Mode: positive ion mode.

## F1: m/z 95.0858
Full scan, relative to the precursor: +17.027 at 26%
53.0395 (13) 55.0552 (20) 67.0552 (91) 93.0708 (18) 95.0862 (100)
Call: The ion is C7H11+. Eluted at 1633 s. Collision energy 30.
Assigned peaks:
  53.0395: C4H5+ (loss of C3H6)
  55.0552: C4H7+ (loss of C3H4)
  67.0552: C5H7+ (loss of C2H4)
  95.0862: C7H11+ (precursor)

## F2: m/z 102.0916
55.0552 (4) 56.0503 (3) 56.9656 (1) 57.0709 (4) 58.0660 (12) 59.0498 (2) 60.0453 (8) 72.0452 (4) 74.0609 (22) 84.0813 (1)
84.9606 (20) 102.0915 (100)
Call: The ion is C5H12NO+. Eluted at 1641 s. Collision energy 30.
Assigned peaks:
  55.0552: C4H7+ (loss of CH5NO)
  56.0503: C3H6N+ (loss of C2H6O)
  57.0709: C4H9+ (loss of CH3NO)
  58.0660: C3H8N+ (loss of C2H4O)
  59.0498: C3H7O+ (loss of C2H5N)
  60.0453: C2H6NO+ (loss of C3H6)
  72.0452: C3H6NO+ (loss of C2H6)
  74.0609: C3H8NO+ (loss of C2H4)
  84.0813: C5H10N+ (loss of H2O)
  102.0915: C5H12NO+ (precursor)

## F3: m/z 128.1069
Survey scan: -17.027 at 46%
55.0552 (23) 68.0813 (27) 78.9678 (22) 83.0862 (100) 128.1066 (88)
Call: The ion is C7H14NO+. Eluted at 1650 s. Collision energy 30.
Assigned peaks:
  55.0552: C4H7+ (loss of C3H7NO)
  83.0862: C6H11+ (loss of CH3NO)
  128.1066: C7H14NO+ (precursor)

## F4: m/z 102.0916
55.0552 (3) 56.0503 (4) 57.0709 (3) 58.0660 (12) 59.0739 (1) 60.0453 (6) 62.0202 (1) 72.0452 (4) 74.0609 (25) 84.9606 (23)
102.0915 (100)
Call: The ion is C5H12NO+. Eluted at 1651 s. Collision energy 30.
Assigned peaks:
  55.0552: C4H7+ (loss of CH5NO)
  56.0503: C3H6N+ (loss of C2H6O)
  57.0709: C4H9+ (loss of CH3NO)
  58.0660: C3H8N+ (loss of C2H4O)
  60.0453: C2H6NO+ (loss of C3H6)
  72.0452: C3H6NO+ (loss of C2H6)
  74.0609: C3H8NO+ (loss of C2H4)
  102.0915: C5H12NO+ (precursor)

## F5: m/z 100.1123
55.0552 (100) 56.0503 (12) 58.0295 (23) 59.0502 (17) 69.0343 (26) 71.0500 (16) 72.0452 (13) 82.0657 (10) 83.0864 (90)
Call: Ion C6H14N+, likely [M+H]+ of C6H13N; structure open. Eluted at 1652 s. Collision energy 30.
Chance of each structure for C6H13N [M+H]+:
  Cyclohexylamine, NC1CCCCC1 (0.43)
  something else (0.57)
Assigned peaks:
  55.0552: C4H7+ (loss of C2H7N)
  56.0503: C3H6N+ (loss of C3H8)
  83.0864: C6H11+ (loss of NH3)

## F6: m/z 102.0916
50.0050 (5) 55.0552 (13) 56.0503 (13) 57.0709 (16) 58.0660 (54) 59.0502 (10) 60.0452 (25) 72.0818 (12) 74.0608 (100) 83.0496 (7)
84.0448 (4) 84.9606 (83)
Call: The ion is C5H12NO+. Eluted at 1662 s. Collision energy 30.
Assigned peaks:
  55.0552: C4H7+ (loss of CH5NO)
  56.0503: C3H6N+ (loss of C2H6O)
  57.0709: C4H9+ (loss of CH3NO)
  58.0660: C3H8N+ (loss of C2H4O)
  59.0502: C3H7O+ (loss of C2H5N)
  60.0452: C2H6NO+ (loss of C3H6)
  72.0818: C4H10N+ (loss of CH2O)
  74.0608: C3H8NO+ (loss of C2H4)

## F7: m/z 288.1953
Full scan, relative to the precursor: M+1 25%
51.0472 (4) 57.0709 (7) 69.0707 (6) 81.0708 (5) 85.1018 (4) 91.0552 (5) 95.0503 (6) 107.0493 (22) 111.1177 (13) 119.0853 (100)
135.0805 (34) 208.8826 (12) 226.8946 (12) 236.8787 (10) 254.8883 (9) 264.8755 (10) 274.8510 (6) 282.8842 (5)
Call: Ion C18H26NO2+, likely [M+NH4]+ of C18H22O2; structure open. Class: Benzene and substituted derivatives. Eluted at 1662 s. Collision energy 30.
Chance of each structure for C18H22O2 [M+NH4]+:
  Dicumyl peroxide, CC(C)(OOC(C)(C)c1ccccc1)c1ccccc1 (0.10)
  something else (0.90)
Assigned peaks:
  57.0709: C4H9+
  69.0707: C5H9+
  81.0708: C6H9+
  91.0552: C7H7+
  95.0503: C6H7O+
  107.0493: C7H7O+
  111.1177: C8H15+
  119.0853: C9H11+
  135.0805: C9H11O+

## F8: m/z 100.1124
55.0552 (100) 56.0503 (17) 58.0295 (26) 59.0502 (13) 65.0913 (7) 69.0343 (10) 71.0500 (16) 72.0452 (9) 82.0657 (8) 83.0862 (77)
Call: Ion C6H14N+, likely [M+H]+ of C6H13N; structure open. Eluted at 1664 s. Collision energy 30.
Chance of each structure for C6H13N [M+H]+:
  Cyclohexylamine, NC1CCCCC1 (0.43)
  something else (0.57)
Assigned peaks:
  55.0552: C4H7+ (loss of C2H7N)
  56.0503: C3H6N+ (loss of C3H8)
  83.0862: C6H11+ (loss of NH3)

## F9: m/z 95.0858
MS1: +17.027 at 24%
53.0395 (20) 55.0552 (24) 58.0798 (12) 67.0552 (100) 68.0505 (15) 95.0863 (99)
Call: The ion is C7H11+. Eluted at 1666 s. Collision energy 30.
Assigned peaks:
  53.0395: C4H5+ (loss of C3H6)
  55.0552: C4H7+ (loss of C3H4)
  67.0552: C5H7+ (loss of C2H4)
  95.0863: C7H11+ (precursor)

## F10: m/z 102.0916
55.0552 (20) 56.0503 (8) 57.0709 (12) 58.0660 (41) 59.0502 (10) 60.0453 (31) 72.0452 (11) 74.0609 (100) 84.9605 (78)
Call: The ion is C5H12NO+. Eluted at 1673 s. Collision energy 30.
Assigned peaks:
  55.0552: C4H7+ (loss of CH5NO)
  56.0503: C3H6N+ (loss of C2H6O)
  57.0709: C4H9+ (loss of CH3NO)
  58.0660: C3H8N+ (loss of C2H4O)
  59.0502: C3H7O+ (loss of C2H5N)
  60.0453: C2H6NO+ (loss of C3H6)
  72.0452: C3H6NO+ (loss of C2H6)
  74.0609: C3H8NO+ (loss of C2H4)

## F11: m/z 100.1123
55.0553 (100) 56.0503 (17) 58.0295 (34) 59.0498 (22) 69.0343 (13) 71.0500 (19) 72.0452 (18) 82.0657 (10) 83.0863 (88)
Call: Ion C6H14N+, likely [M+H]+ of C6H13N; structure open. Eluted at 1675 s. Collision energy 30.
Chance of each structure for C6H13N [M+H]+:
  Cyclohexylamine, NC1CCCCC1 (0.43)
  something else (0.57)
Assigned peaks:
  55.0553: C4H7+ (loss of C2H7N)
  56.0503: C3H6N+ (loss of C3H8)
  83.0863: C6H11+ (loss of NH3)

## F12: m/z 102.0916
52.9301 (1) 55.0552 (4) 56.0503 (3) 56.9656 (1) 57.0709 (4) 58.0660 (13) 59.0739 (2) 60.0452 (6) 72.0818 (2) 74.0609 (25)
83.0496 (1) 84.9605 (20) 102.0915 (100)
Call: The ion is C5H12NO+. Eluted at 1683 s. Collision energy 30.
Assigned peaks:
  55.0552: C4H7+ (loss of CH5NO)
  56.0503: C3H6N+ (loss of C2H6O)
  57.0709: C4H9+ (loss of CH3NO)
  58.0660: C3H8N+ (loss of C2H4O)
  60.0452: C2H6NO+ (loss of C3H6)
  72.0818: C4H10N+ (loss of CH2O)
  74.0609: C3H8NO+ (loss of C2H4)
  102.0915: C5H12NO+ (precursor)

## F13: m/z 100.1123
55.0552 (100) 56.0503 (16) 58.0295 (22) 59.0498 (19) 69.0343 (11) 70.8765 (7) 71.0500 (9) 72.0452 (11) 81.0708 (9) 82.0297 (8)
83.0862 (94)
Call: Ion C6H14N+, likely [M+H]+ of C6H13N; structure open. Eluted at 1686 s. Collision energy 30.
Chance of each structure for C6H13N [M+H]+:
  Cyclohexylamine, NC1CCCCC1 (0.43)
  something else (0.57)
Assigned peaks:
  55.0552: C4H7+ (loss of C2H7N)
  56.0503: C3H6N+ (loss of C3H8)
  83.0862: C6H11+ (loss of NH3)

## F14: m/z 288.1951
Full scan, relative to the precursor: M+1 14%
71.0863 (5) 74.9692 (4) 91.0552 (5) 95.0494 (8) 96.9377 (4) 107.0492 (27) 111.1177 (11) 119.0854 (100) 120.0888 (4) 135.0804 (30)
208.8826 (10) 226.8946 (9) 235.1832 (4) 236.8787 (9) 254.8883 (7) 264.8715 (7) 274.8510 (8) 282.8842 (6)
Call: Ion C18H26NO2+, likely [M+NH4]+ of C18H22O2; structure open. Class: Benzene and substituted derivatives. Eluted at 1687 s. Collision energy 30.
Chance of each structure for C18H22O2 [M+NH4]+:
  Dicumyl peroxide, CC(C)(OOC(C)(C)c1ccccc1)c1ccccc1 (0.10)
  something else (0.90)
Assigned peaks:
  71.0863: C5H11+
  91.0552: C7H7+
  95.0494: C6H7O+
  107.0492: C7H7O+
  111.1177: C8H15+
  119.0854: C9H11+
  135.0804: C9H11O+

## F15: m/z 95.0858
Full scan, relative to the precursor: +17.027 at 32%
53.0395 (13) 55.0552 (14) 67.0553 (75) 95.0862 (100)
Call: The ion is C7H11+. Eluted at 1689 s. Collision energy 30.
Assigned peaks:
  53.0395: C4H5+ (loss of C3H6)
  55.0552: C4H7+ (loss of C3H4)
  67.0553: C5H7+ (loss of C2H4)
  95.0862: C7H11+ (precursor)

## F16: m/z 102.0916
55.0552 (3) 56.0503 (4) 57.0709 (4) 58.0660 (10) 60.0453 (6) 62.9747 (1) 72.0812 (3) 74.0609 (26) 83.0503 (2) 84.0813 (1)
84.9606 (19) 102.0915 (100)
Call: The ion is C5H12NO+. Eluted at 1694 s. Collision energy 30.
Assigned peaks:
  55.0552: C4H7+ (loss of CH5NO)
  56.0503: C3H6N+ (loss of C2H6O)
  57.0709: C4H9+ (loss of CH3NO)
  58.0660: C3H8N+ (loss of C2H4O)
  60.0453: C2H6NO+ (loss of C3H6)
  72.0812: C4H10N+ (loss of CH2O)
  74.0609: C3H8NO+ (loss of C2H4)
  84.0813: C5H10N+ (loss of H2O)
  102.0915: C5H12NO+ (precursor)

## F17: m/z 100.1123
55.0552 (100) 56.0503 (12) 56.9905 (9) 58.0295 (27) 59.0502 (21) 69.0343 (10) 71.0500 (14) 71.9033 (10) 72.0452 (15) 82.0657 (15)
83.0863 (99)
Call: Ion C6H14N+, likely [M+H]+ of C6H13N; structure open. Eluted at 1698 s. Collision energy 30.
Chance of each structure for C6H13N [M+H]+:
  Cyclohexylamine, NC1CCCCC1 (0.43)
  something else (0.57)
Assigned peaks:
  55.0552: C4H7+ (loss of C2H7N)
  56.0503: C3H6N+ (loss of C3H8)
  83.0863: C6H11+ (loss of NH3)

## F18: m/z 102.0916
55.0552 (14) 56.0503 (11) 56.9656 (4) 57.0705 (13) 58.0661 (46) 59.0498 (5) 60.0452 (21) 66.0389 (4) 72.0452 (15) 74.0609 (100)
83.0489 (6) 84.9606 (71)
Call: The ion is C5H12NO+. Eluted at 1704 s. Collision energy 30.
Assigned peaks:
  55.0552: C4H7+ (loss of CH5NO)
  56.0503: C3H6N+ (loss of C2H6O)
  57.0705: C4H9+ (loss of CH3NO)
  58.0661: C3H8N+ (loss of C2H4O)
  59.0498: C3H7O+ (loss of C2H5N)
  60.0452: C2H6NO+ (loss of C3H6)
  72.0452: C3H6NO+ (loss of C2H6)
  74.0609: C3H8NO+ (loss of C2H4)

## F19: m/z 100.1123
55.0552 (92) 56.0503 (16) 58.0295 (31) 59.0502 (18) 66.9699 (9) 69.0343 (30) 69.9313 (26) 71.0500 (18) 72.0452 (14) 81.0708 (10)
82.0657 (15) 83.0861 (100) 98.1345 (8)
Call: Ion C6H14N+, likely [M+H]+ of C6H13N; structure open. Eluted at 1709 s. Collision energy 30.
Chance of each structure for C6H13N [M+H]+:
  Cyclohexylamine, NC1CCCCC1 (0.42)
  something else (0.58)
Assigned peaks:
  55.0552: C4H7+ (loss of C2H7N)
  56.0503: C3H6N+ (loss of C3H8)
  83.0861: C6H11+ (loss of NH3)

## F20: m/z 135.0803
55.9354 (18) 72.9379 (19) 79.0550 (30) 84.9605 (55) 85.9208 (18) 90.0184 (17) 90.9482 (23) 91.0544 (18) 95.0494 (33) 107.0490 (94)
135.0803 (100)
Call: The ion is C9H11O+. Eluted at 1712 s. Collision energy 30.
Assigned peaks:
  79.0550: C6H7+ (loss of C3H4O)
  91.0544: C7H7+ (loss of C2H4O)
  95.0494: C6H7O+ (loss of C3H4)
  107.0490: C7H7O+ (loss of C2H4)
  135.0803: C9H11O+ (precursor)

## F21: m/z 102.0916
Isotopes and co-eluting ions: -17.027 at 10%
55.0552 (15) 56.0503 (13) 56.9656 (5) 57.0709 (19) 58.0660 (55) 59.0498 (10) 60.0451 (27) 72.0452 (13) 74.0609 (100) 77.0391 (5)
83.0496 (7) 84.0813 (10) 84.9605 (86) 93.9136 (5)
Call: The ion is C5H12NO+. Eluted at 1715 s. Collision energy 30.
Assigned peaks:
  55.0552: C4H7+ (loss of CH5NO)
  56.0503: C3H6N+ (loss of C2H6O)
  57.0709: C4H9+ (loss of CH3NO)
  58.0660: C3H8N+ (loss of C2H4O)
  59.0498: C3H7O+ (loss of C2H5N)
  60.0451: C2H6NO+ (loss of C3H6)
  72.0452: C3H6NO+ (loss of C2H6)
  74.0609: C3H8NO+ (loss of C2H4)
  84.0813: C5H10N+ (loss of H2O)

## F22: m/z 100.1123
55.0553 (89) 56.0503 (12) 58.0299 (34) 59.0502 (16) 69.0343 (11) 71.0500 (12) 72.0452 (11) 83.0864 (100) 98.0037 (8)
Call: Ion C6H14N+, likely [M+H]+ of C6H13N; structure open. Eluted at 1721 s. Collision energy 30.
Chance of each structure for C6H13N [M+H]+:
  Cyclohexylamine, NC1CCCCC1 (0.43)
  something else (0.57)
Assigned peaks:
  55.0553: C4H7+ (loss of C2H7N)
  56.0503: C3H6N+ (loss of C3H8)
  83.0864: C6H11+ (loss of NH3)

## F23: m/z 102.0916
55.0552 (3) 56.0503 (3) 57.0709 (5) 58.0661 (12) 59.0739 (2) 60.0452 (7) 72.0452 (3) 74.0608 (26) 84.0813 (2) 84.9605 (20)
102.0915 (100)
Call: The ion is C5H12NO+. Eluted at 1725 s. Collision energy 30.
Assigned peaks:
  55.0552: C4H7+ (loss of CH5NO)
  56.0503: C3H6N+ (loss of C2H6O)
  57.0709: C4H9+ (loss of CH3NO)
  58.0661: C3H8N+ (loss of C2H4O)
  60.0452: C2H6NO+ (loss of C3H6)
  72.0452: C3H6NO+ (loss of C2H6)
  74.0608: C3H8NO+ (loss of C2H4)
  84.0813: C5H10N+ (loss of H2O)
  102.0915: C5H12NO+ (precursor)

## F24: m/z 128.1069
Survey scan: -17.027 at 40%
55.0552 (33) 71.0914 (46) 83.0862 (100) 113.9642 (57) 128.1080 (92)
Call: The ion is C7H14NO+. Eluted at 1727 s. Collision energy 30.
Assigned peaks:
  55.0552: C4H7+ (loss of C3H7NO)
  83.0862: C6H11+ (loss of CH3NO)
  128.1080: C7H14NO+ (precursor)

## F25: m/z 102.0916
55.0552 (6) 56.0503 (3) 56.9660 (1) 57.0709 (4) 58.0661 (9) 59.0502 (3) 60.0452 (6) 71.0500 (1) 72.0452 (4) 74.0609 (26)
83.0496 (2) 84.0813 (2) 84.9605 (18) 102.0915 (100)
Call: The ion is C5H12NO+. Eluted at 1736 s. Collision energy 30.
Assigned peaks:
  55.0552: C4H7+ (loss of CH5NO)
  56.0503: C3H6N+ (loss of C2H6O)
  57.0709: C4H9+ (loss of CH3NO)
  58.0661: C3H8N+ (loss of C2H4O)
  59.0502: C3H7O+ (loss of C2H5N)
  60.0452: C2H6NO+ (loss of C3H6)
  71.0500: C4H7O+ (loss of CH5N)
  72.0452: C3H6NO+ (loss of C2H6)
  74.0609: C3H8NO+ (loss of C2H4)
  84.0813: C5H10N+ (loss of H2O)
  102.0915: C5H12NO+ (precursor)

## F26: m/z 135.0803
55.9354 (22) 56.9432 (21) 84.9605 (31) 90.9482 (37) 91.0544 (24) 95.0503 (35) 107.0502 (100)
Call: The ion is C9H11O+. Eluted at 1738 s. Collision energy 30.
Assigned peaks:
  91.0544: C7H7+ (loss of C2H4O)
  95.0503: C6H7O+ (loss of C3H4)
  107.0502: C7H7O+ (loss of C2H4)

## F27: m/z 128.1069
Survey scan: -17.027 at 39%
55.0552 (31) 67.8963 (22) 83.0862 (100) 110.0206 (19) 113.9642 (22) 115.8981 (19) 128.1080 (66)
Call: The ion is C7H14NO+. Eluted at 1738 s. Collision energy 30.
Assigned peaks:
  55.0552: C4H7+ (loss of C3H7NO)
  83.0862: C6H11+ (loss of CH3NO)
  128.1080: C7H14NO+ (precursor)

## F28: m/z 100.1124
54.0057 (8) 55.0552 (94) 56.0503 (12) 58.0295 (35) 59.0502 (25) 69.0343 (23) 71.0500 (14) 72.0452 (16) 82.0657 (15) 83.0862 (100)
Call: Ion C6H14N+, likely [M+H]+ of C6H13N; structure open. Eluted at 1744 s. Collision energy 30.
Chance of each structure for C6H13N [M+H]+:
  Cyclohexylamine, NC1CCCCC1 (0.43)
  something else (0.57)
Assigned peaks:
  55.0552: C4H7+ (loss of C2H7N)
  56.0503: C3H6N+ (loss of C3H8)
  83.0862: C6H11+ (loss of NH3)

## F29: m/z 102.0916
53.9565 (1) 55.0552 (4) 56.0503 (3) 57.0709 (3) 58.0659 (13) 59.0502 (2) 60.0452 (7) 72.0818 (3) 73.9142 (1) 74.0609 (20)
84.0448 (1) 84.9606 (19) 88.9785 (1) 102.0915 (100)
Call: The ion is C5H12NO+. Eluted at 1746 s. Collision energy 30.
Assigned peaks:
  55.0552: C4H7+ (loss of CH5NO)
  56.0503: C3H6N+ (loss of C2H6O)
  57.0709: C4H9+ (loss of CH3NO)
  58.0659: C3H8N+ (loss of C2H4O)
  59.0502: C3H7O+ (loss of C2H5N)
  60.0452: C2H6NO+ (loss of C3H6)
  72.0818: C4H10N+ (loss of CH2O)
  74.0609: C3H8NO+ (loss of C2H4)
  102.0915: C5H12NO+ (precursor)

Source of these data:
Sample origin: Homo sapiens
Acquired on: Agilent 6545 QTOF
Material: breast cancer cells
Genotype: control (empty vector)
Strain: MDA-MB-231
Extract: 80% methanol
Sample: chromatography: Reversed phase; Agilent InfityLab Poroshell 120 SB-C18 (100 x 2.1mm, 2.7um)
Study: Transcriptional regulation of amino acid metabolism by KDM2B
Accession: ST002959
